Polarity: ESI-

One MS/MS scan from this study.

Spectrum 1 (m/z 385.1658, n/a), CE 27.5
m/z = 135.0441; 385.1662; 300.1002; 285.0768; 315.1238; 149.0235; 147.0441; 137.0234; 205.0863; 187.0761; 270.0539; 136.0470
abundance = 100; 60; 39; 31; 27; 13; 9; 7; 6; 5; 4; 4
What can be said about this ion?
The ion is C22H25O6-. (p = 0.91).
Fragment ions: 135.0441 C8H7O2- | 137.0234 C7H5O3- | 147.0441 C9H7O2- | 149.0235 C8H5O3- | 187.0761 C12H11O2- | 205.0863 C12H13O3- | 285.0768 C16H13O5- | 300.1002 C17H16O5-• | 315.1238 C18H19O5- (C4H6O lost) | 385.1662 C22H25O6- precursor
